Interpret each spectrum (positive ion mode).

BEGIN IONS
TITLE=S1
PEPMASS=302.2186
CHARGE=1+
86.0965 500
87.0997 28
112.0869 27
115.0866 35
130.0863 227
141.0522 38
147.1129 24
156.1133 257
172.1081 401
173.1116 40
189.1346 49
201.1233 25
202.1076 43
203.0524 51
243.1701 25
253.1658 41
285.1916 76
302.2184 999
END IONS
Ion C13H28N5O3+, likely [M+H]+ of C13H27N5O3; structure open. Eluted at 0.6 min.
Fragment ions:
86.0965 C5H12N+
112.0869 C5H10N3+ loss of C8H18N2O3
115.0866 C5H11N2O+ loss of C8H17N3O2
130.0863 C6H12NO2+ loss of C7H16N4O
147.1129 C6H15N2O2+ loss of C7H13N3O
156.1133 C7H14N3O+ loss of C6H14N2O2
172.1081 C7H14N3O2+ loss of C6H14N2O
189.1346 C7H17N4O2+ loss of C6H11NO
201.1233 C9H17N2O3+ loss of C4H11N3
243.1701 C12H23N2O3+ loss of CH5N3
253.1658 C12H21N4O2+ loss of CH7NO
285.1916 C13H25N4O3+ loss of NH3
302.2184 C13H28N5O3+ precursor

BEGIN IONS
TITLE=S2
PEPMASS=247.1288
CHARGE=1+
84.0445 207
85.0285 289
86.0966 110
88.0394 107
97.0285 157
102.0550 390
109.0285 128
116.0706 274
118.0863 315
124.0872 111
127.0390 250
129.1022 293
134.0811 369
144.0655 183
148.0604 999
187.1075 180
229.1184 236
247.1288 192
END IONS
Ion C10H19N2O5+, likely [M+H]+ of C10H18N2O5; structure open. Eluted at 0.5 min.
Fragment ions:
84.0445 C4H6NO+ loss of C6H13NO4
85.0285 C4H5O2+ loss of C6H14N2O3
86.0966 C5H12N+ loss of C5H7NO5
88.0394 C3H6NO2+ loss of C7H13NO3
97.0285 C5H5O2+ loss of C5H14N2O3
102.0550 C4H8NO2+ loss of C6H11NO3
109.0285 C6H5O2+ loss of C4H14N2O3
116.0706 C5H10NO2+ loss of C5H9NO3
118.0863 C5H12NO2+ loss of C5H7NO3
127.0390 C6H7O3+ loss of C4H12N2O2
129.1022 C6H13N2O+ loss of C4H6O4
134.0811 C5H12NO3+ loss of C5H7NO2
144.0655 C6H10NO3+ loss of C4H9NO2
148.0604 C5H10NO4+ loss of C5H9NO
187.1075 C8H15N2O3+ loss of C2H4O2
229.1184 C10H17N2O4+ loss of H2O
247.1288 C10H19N2O5+ precursor

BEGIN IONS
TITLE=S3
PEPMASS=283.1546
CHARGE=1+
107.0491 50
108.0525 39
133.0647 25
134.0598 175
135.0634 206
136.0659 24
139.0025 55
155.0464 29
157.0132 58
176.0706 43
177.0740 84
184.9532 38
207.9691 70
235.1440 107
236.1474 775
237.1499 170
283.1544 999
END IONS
Not annotated. Eluted at 0.6 min.

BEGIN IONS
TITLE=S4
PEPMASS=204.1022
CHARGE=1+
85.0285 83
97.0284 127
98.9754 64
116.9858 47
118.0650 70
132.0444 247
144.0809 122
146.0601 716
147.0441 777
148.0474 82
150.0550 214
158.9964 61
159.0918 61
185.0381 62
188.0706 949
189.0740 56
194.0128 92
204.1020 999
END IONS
Ion formula C12H14NO2+; adduct and structure open. Eluted at 1.2 min.
Possible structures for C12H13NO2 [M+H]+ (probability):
45% N-cyclopropyl-3-(4-hydroxyphenyl)prop-2-enamide, O=C(C=Cc1ccc(O)cc1)NC1CC1
5% 4-(5-hydroxy-1H-indol-3-yl)butan-2-one, CC(=O)CCc1c[nH]c2ccc(O)cc12
5% 3-(4-hydroxyphenyl)-N-prop-2-enylprop-2-enamide, C=CCNC(=O)C=Cc1ccc(O)cc1
45% other
Fragment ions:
85.0285 C4H5O2+ loss of C8H9N
97.0284 C5H5O2+ loss of C7H9N
118.0650 C8H8N+ loss of C4H6O2
132.0444 C8H6NO+ loss of C4H8O
144.0809 C10H10N+ loss of C2H4O2
146.0601 C9H8NO+ loss of C3H6O
147.0441 C9H7O2+ loss of C3H7N
150.0550 C8H8NO2+ loss of C4H6
188.0706 C11H10NO2+ loss of CH4
204.1020 C12H14NO2+ precursor

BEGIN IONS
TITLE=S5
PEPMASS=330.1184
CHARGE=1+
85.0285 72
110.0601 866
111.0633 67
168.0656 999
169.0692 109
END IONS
Ion C14H20NO8+, likely [M+H]+ of C14H19NO8; structure open. Likely class: Organooxygen compounds. Eluted at 1.1 min.
Possible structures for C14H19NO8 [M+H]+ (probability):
17% O=C(CO)Nc1ccccc1OC1OC(CO)C(O)C(O)C1O (in silico)
3% O=C(CO)Nc1ccc(OC2OC(CO)C(O)C(O)C2O)cc1 (in silico)
80% other
Fragment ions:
85.0285 C4H5O2+
110.0601 C6H8NO+
168.0656 C8H10NO3+ loss of C6H10O5

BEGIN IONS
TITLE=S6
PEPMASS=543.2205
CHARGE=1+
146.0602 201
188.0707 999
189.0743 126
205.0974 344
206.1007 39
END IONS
No annotation. Eluted at 1.0 min.

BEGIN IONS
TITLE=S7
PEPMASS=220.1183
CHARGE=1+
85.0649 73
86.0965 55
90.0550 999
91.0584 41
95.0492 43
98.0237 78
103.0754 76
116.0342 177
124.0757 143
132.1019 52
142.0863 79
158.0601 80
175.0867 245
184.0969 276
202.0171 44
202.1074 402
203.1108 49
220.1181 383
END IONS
Level 3: C9H17NO5 | [M+H]+ | pantothenic acid or isomer | CC(C)(CO)C(O)C(=O)NCCC(=O)O. Eluted at 0.6 min.
Fragment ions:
85.0649 C5H9O+ loss of C4H9NO4
86.0965 C5H12N+ loss of C4H6O5
90.0550 C3H8NO2+ loss of C6H10O3
95.0492 C6H7O+ loss of C3H11NO4
98.0237 C4H4NO2+ loss of C5H14O3
103.0754 C5H11O2+ loss of C4H7NO3
116.0342 C4H6NO3+ loss of C5H12O2
124.0757 C7H10NO+ loss of C2H8O4
142.0863 C7H12NO2+ loss of C2H6O3
184.0969 C9H14NO3+ loss of 2 H2O
202.1074 C9H16NO4+ loss of H2O
220.1181 C9H18NO5+ precursor

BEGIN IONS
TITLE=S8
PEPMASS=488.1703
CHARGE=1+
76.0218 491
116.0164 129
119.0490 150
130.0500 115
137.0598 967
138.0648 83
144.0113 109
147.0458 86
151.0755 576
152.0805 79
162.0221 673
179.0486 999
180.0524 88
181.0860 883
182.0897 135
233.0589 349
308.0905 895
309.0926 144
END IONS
Ion C20H30N3O9S+, likely [M+H]+ of C20H29N3O9S; structure open. Eluted at 1.3 min.
Possible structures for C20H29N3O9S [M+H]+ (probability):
18% COc1cc(C(CCO)SCC(NC(=O)CCC(N)C(=O)O)C(=O)NCC(=O)O)ccc1O (in silico)
6% COc1cc(CC(CO)SCC(NC(=O)CCC(N)C(=O)O)C(=O)NCC(=O)O)ccc1O
76% other
Fragment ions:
76.0218 C2H6NS+
116.0164 C4H6NOS+
119.0490 C8H7O+
130.0500 C5H8NO3+
137.0598 C8H9O2+
144.0113 C5H6NO2S+
151.0755 C9H11O2+
162.0221 C5H8NO3S+
181.0860 C10H13O3+

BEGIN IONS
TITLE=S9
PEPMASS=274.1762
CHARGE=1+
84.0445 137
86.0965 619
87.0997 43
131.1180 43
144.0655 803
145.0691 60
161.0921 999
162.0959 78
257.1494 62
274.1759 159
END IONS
Ion C12H24N3O4+, likely [M+H]+ of C12H23N3O4; structure open. Eluted at 0.8 min.
Possible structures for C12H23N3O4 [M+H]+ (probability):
13% COC(=O)C(CCC(N)=O)NC(=O)C(N)CC(C)C (in silico)
5% CCC(C)C(N)C(=O)NC(CCC(N)=O)C(=O)OC (in silico)
82% other
Fragment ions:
84.0445 C4H6NO+ loss of C8H18N2O3
86.0965 C5H12N+ loss of C7H12N2O4
131.1180 C6H15N2O+ loss of C6H9NO3
144.0655 C6H10NO3+ loss of C6H14N2O
161.0921 C6H13N2O3+ loss of C6H11NO
257.1494 C12H21N2O4+ loss of NH3
274.1759 C12H24N3O4+ precursor

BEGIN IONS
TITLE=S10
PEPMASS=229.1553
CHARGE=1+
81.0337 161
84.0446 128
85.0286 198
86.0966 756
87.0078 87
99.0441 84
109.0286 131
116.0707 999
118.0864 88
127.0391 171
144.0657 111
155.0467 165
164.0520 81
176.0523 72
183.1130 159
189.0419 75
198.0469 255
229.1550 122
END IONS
Ion C11H21N2O3+, likely [M+H]+ of C11H20N2O3; structure open. Eluted at 1.0 min.
Possible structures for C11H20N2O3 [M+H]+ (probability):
7% Leucylproline, CC(C)CC(N)C(=O)N1CCCC1C(=O)O
4% H-Ile-Pro-OH, CCC(C)C(N)C(=O)N1CCCC1C(=O)O
89% other
Fragment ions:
81.0337 C5H5O+ loss of C6H16N2O2
84.0446 C4H6NO+ loss of C7H15NO2
85.0286 C4H5O2+ loss of C7H16N2O
86.0966 C5H12N+ loss of C6H9NO3
87.0078 C3H3O3+ loss of C8H18N2
99.0441 C5H7O2+ loss of C6H14N2O
109.0286 C6H5O2+ loss of C5H16N2O
116.0707 C5H10NO2+ loss of C6H11NO
118.0864 C5H12NO2+ loss of C6H9NO
127.0391 C6H7O3+ loss of C5H14N2
144.0657 C6H10NO3+ loss of C5H11N
183.1130 C9H15N2O2+ loss of C2H6O
229.1550 C11H21N2O3+ precursor

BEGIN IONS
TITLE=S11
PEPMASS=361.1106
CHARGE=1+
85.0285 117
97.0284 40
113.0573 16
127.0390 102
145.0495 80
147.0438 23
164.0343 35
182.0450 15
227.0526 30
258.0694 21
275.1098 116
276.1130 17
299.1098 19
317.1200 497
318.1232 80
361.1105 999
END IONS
Ion C13H22NaO10+, likely [M+Na]+ of C13H22O10; structure open. Eluted at 0.6 min.
Fragment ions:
85.0285 C4H5O2+
97.0284 C5H5O2+
127.0390 C6H7O3+
145.0495 C6H9O4+
147.0438 C9H7O2+
227.0526 C8H12NaO6+ loss of C5H10O4
275.1098 C10H20NaO7+ loss of C3H2O3
317.1200 C12H22NaO8+ loss of CO2
361.1105 C13H22NaO10+ precursor

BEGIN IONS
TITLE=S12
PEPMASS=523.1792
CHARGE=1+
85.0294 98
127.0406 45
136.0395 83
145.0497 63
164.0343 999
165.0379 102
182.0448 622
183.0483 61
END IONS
DIBOA + O-Hex-Hex, O=C1C(OC2OC(CO)C(OC3OC(CO)C(O)C(O)C3O)C(O)C2O)Oc2ccccc2N1O or a close isomer (C20H27NO14, [M+NH4]+). Likely class: Benzoxazines. Eluted at 0.9 min.
Possible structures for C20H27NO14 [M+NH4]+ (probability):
37% DIBOA + O-Hex-Hex, O=C1C(OC2OC(CO)C(OC3OC(CO)C(O)C(O)C3O)C(O)C2O)Oc2ccccc2N1O
3% O=C1C(OC2OC(COC3OC(CO)C(O)C(O)C3O)C(O)C(O)C2O)Oc2ccccc2N1O (in silico)
60% other
Fragment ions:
85.0294 C4H5O2+
136.0395 C7H6NO2+
145.0497 C6H9O4+
164.0343 C8H6NO3+
182.0448 C8H8NO4+

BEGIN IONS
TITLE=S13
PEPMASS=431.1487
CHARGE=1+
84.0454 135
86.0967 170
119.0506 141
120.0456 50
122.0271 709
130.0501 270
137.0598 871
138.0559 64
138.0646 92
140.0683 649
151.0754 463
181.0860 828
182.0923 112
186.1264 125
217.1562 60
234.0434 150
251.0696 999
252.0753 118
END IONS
Ion C18H27N2O8S+, likely [M+H]+ of C18H26N2O8S; structure open. Likely class: Carboxylic acids and derivatives. Eluted at 1.3 min.
Possible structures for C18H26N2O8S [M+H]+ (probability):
11% COc1cc(C(CCO)SCC(NC(=O)CCC(N)C(=O)O)C(=O)O)ccc1O (in silico)
89% other
Fragment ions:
84.0454 C4H6NO+
86.0967 C5H12N+
122.0271 C3H8NO2S+
130.0501 C5H8NO3+
137.0598 C8H9O2+
138.0559 C7H8NO2+
151.0754 C9H11O2+
181.0860 C10H13O3+
234.0434 C8H12NO5S+ loss of C10H15NO3

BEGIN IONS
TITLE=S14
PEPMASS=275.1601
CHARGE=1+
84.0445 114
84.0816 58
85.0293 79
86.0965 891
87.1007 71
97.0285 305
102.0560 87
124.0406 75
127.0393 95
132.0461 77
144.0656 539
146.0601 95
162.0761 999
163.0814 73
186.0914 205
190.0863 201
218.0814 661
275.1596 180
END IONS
Ion C12H23N2O5+, likely [M+H]+ of C12H22N2O5; structure open. Likely class: Carboxylic acids and derivatives. Eluted at 1.5 min.
Fragment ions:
84.0445 C4H6NO+ loss of C8H17NO4
84.0816 C5H10N+ loss of C7H13NO5
85.0293 C4H5O2+ loss of C8H18N2O3
86.0965 C5H12N+ loss of C7H11NO5
97.0285 C5H5O2+ loss of C7H18N2O3
127.0393 C6H7O3+ loss of C6H16N2O2
144.0656 C6H10NO3+ loss of C6H13NO2
146.0601 C9H8NO+ loss of C3H15NO4
162.0761 C6H12NO4+ loss of C6H11NO
186.0914 C12H12NO+ loss of H11NO4
190.0863 C11H12NO2+ loss of CH11NO3
275.1596 C12H23N2O5+ precursor

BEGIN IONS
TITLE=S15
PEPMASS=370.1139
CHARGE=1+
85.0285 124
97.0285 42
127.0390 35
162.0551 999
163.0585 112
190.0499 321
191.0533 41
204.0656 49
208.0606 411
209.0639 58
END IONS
Ion C16H20NO9+, likely [M+H]+ of C16H19NO9; structure open. Eluted at 1.4 min.
Possible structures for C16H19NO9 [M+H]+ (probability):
15% 7-hydroxy-2-oxindole-3-acetic acid beta-glucoside, O=C(O)CC1C(=O)Nc2c(OC3OC(CO)C(O)C(O)C3O)cccc21
85% other
Fragment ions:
85.0285 C4H5O2+
97.0285 C5H5O2+
162.0551 C9H8NO2+
190.0499 C10H8NO3+ loss of C6H12O6
204.0656 C11H10NO3+ loss of C5H10O6
208.0606 C10H10NO4+ loss of C6H10O5

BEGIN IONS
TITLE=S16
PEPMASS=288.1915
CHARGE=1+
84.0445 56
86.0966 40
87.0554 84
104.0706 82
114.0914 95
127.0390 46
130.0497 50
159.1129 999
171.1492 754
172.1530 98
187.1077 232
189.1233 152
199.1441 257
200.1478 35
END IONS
Ion C13H26N3O4+, likely [M+H]+ of C13H25N3O4; structure open. Eluted at 0.7 min.
Fragment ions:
84.0445 C4H6NO+
87.0554 C3H7N2O+
104.0706 C4H10NO2+ loss of C9H16N2O2
114.0914 C6H12NO+ loss of C7H14N2O3
127.0390 C6H7O3+ loss of C7H19N3O
130.0497 C5H8NO3+ loss of C8H18N2O
159.1129 C7H15N2O2+ loss of C6H11NO2
171.1492 C9H19N2O+ loss of C4H7NO3
187.1077 C8H15N2O3+ loss of C5H11NO
189.1233 C8H17N2O3+ loss of C5H9NO
199.1441 C10H19N2O2+ loss of C3H7NO2

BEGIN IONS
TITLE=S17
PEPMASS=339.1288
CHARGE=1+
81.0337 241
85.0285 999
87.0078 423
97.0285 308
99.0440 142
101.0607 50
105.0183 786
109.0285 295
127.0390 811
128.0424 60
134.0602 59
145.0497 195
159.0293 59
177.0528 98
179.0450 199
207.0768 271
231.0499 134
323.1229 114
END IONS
Ion C13H23O10+, likely [M+H]+ of C13H22O10; structure open. Eluted at 0.8 min.
Fragment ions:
81.0337 C5H5O+
85.0285 C4H5O2+
87.0078 C3H3O3+
97.0285 C5H5O2+
99.0440 C5H7O2+
101.0607 C5H9O2+
105.0183 C3H5O4+
109.0285 C6H5O2+
127.0390 C6H7O3+
145.0497 C6H9O4+ loss of C7H14O6
159.0293 C6H7O5+ loss of C7H16O5

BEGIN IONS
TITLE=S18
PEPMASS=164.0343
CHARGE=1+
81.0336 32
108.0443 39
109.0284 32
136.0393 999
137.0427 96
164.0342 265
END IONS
Ion formula C8H6NO3+; adduct and structure open. Eluted at 0.8 min.
Possible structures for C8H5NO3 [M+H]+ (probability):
24% 6-hydroxy-1,3-benzoxazole-2-carbaldehyde, O=Cc1nc2ccc(O)cc2o1
12% 5-hydroxy-1,3-benzoxazole-2-carbaldehyde, O=Cc1nc2cc(O)ccc2o1
64% other
Fragment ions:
136.0393 C7H6NO2+ loss of CO
164.0342 C8H6NO3+ precursor

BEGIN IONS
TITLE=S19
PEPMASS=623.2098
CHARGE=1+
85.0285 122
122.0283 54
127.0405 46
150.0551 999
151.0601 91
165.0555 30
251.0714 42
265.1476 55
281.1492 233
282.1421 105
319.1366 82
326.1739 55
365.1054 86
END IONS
Not annotated. Eluted at 0.6 min.

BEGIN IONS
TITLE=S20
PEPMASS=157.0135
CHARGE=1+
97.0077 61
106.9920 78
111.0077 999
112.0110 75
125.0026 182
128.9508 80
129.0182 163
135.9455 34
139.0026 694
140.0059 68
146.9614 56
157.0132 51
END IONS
Ion formula C6H5O5+; adduct and structure open. Eluted at 0.7 min.
Possible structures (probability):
30% Citric acid, O=C(O)CC(O)(CC(=O)O)C(=O)O as [M+H-2H2O]+
17% 2-(2,5-dioxofuran-3-yl)acetic acid, O=C(O)CC1=CC(=O)OC1=O as [M+H]+
9% 2,6-dioxo-3H-pyran-5-carboxylic acid, O=C1CC=C(C(=O)O)C(=O)O1 as [M+H]+
8% O=C1C=C(C(=O)O)CC(=O)O1 as [M+H]+
3% 2-(3-hydroxy-5-oxofuran-2-ylidene)acetic acid, O=C(O)C=C1OC(=O)C=C1O as [M+H]+
33% other
Fragment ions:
111.0077 C5H3O3+ loss of CH2O2
129.0182 C5H5O4+ loss of CO
157.0132 C6H5O5+ precursor

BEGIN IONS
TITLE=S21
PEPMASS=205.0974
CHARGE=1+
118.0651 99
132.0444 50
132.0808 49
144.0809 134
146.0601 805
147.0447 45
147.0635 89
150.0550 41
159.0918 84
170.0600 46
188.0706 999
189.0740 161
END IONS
Putatively Tryptophan (C11H12N2O2, [M+H]+): c1cccc2c(CC(N)C(=O)O)c[nH]c12 The isomer O=C(O)CNCc1c[nH]c2ccccc12 fits about as well. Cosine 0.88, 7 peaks. Eluted at 1.1 min.
Fragment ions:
118.0651 C8H8N+ loss of C3H5NO2
132.0808 C9H10N+ loss of C2H3NO2
144.0809 C10H10N+ loss of CH3NO2
146.0601 C9H8NO+ loss of C2H5NO
159.0918 C10H11N2+ loss of CH2O2
170.0600 C11H8NO+ loss of H2O + NH3
188.0706 C11H10NO2+ loss of NH3

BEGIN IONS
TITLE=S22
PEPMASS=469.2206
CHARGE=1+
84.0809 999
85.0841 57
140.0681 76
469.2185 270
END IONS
No annotation. Eluted at 0.8 min.

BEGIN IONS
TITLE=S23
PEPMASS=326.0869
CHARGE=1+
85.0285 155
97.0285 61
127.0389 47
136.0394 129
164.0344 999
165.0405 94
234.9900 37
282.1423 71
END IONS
Ion C14H16NO8+, likely [M+H]+ of C14H15NO8; structure open. Eluted at 1.3 min.
Possible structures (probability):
6% DIBOA + O-Hex, O=C1C(OC2OC(CO)C(O)C(O)C2O)Oc2ccccc2N1O as [M+H-H2O]+
4% O=C1Nc2c(OC3OC(CO)C(O)C(O)C3O)cccc2C1=O as [M+H]+ (in silico)
3% O=C1Nc2ccc(OC3OC(CO)C(O)C(O)C3O)cc2C1=O as [M+H]+ (in silico)
87% other
Fragment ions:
85.0285 C4H5O2+
97.0285 C5H5O2+
127.0389 C6H7O3+ loss of C8H9NO5
136.0394 C7H6NO2+ loss of C7H10O6
164.0344 C8H6NO3+ loss of C6H10O5

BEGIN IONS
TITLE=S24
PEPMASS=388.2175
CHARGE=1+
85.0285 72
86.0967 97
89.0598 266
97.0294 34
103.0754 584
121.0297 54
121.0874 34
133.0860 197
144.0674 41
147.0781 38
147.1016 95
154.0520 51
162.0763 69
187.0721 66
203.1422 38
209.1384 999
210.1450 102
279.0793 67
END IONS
Ion C15H34NO10+, likely [M+NH4]+ of C15H30O10; structure open. Eluted at 1.1 min.
Possible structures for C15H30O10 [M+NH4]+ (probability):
22% COCCOCCOCCOCCOC1OC(CO)C(O)C(O)C1O (in silico)
78% other
Fragment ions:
85.0285 C4H5O2+
89.0598 C4H9O2+
103.0754 C5H11O2+
133.0860 C6H13O3+
147.1016 C7H15O3+
162.0763 C6H12NO4+
209.1384 C9H21O5+ loss of C6H13NO5

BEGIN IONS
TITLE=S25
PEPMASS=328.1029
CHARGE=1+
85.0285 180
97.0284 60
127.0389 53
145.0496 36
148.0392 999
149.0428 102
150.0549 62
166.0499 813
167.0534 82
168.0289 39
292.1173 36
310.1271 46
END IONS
Level 3: related to the [M+H]+ ion of 3-[4-[(2S,3R,4S,5S,6R)-3,4,5-trihydroxy-6-(hydroxymethyl)oxan-2-yl]oxyphenyl]prop-2-enoic acid, O=C(O)C=Cc1ccc(OC2OC(CO)C(O)C(O)C2O)cc1, with +N -CH (+0.9952 Da). 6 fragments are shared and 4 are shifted. Ion C14H18NO8+, neutral C14H17NO8. The scaffold is a hypothesis. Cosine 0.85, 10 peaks. Eluted at 0.5 min.
Fragment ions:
85.0285 C4H5O2+
97.0284 C5H5O2+
127.0389 C6H7O3+
145.0496 C6H9O4+ loss of C8H9NO4
148.0392 C8H6NO2+ loss of C6H12O6
166.0499 C8H8NO3+ loss of C6H10O5

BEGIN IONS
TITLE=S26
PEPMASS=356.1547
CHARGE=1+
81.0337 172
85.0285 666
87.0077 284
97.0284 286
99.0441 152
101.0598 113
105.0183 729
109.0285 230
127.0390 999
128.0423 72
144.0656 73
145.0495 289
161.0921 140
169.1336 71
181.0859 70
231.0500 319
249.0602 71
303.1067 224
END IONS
Ion C13H26NO10+, likely [M+NH4]+ of C13H22O10; structure open. Eluted at 0.6 min.
Fragment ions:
81.0337 C5H5O+
85.0285 C4H5O2+
87.0077 C3H3O3+
97.0284 C5H5O2+
99.0441 C5H7O2+
101.0598 C5H9O2+
105.0183 C3H5O4+
109.0285 C6H5O2+
127.0390 C6H7O3+
145.0495 C6H9O4+
181.0859 C10H13O3+ loss of C3H13NO7
303.1067 C13H19O8+ loss of 2 H2O + NH3

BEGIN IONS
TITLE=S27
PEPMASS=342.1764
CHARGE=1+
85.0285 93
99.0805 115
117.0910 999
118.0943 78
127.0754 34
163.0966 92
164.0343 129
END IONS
Ion C13H28NO9+, likely [M+NH4]+ of C13H24O9; structure open. Eluted at 1.0 min.
Fragment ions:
85.0285 C4H5O2+
99.0805 C6H11O+
117.0910 C6H13O2+
163.0966 C7H15O4+ loss of C6H13NO5
164.0343 C8H6NO3+ loss of C5H22O6

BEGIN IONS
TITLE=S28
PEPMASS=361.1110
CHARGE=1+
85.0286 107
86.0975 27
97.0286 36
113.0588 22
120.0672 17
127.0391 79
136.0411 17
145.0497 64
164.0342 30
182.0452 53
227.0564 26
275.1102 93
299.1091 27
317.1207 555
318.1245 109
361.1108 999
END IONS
Ion C13H22NaO10+, likely [M+Na]+ of C13H22O10; structure open. Eluted at 1.0 min.
Fragment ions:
85.0286 C4H5O2+
97.0286 C5H5O2+
127.0391 C6H7O3+
145.0497 C6H9O4+
275.1102 C10H20NaO7+ loss of C3H2O3
299.1091 C12H20NaO7+ loss of CH2O3
317.1207 C12H22NaO8+ loss of CO2
361.1108 C13H22NaO10+ precursor

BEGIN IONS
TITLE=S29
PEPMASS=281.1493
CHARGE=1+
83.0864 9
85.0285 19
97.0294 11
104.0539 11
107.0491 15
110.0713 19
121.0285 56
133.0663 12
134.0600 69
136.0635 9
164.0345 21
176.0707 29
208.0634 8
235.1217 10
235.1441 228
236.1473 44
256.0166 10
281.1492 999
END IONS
Ion formula probably C14H21N2O4+. Eluted at 0.8 min.
Possible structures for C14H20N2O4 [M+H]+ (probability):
17% CCC(C)C(N=Cc1c(CO)cnc(C)c1O)C(=O)O
3% Val-Tyr, CC(C)C(N)C(=O)NC(Cc1ccc(O)cc1)C(=O)O
80% other
Fragment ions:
85.0285 C4H5O2+ loss of C10H16N2O2
97.0294 C5H5O2+ loss of C9H16N2O2
107.0491 C7H7O+ loss of C7H14N2O3
121.0285 C7H5O2+ loss of C7H16N2O2
134.0600 C8H8NO+ loss of C6H13NO3
164.0345 C8H6NO3+ loss of C6H15NO
176.0707 C10H10NO2+ loss of C4H11NO2
235.1441 C13H19N2O2+ loss of CH2O2
281.1492 C14H21N2O4+ precursor

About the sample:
Source: Zea mays with Bacillus subtilis
Instrument: Q-Exactive
Preparation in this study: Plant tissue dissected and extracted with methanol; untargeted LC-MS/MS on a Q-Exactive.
Material: corn plant tissue
Extract: methanol
Treatment: Bacillus subtilis inoculation
Project: Corn-Bacillus Interaction V
Tags: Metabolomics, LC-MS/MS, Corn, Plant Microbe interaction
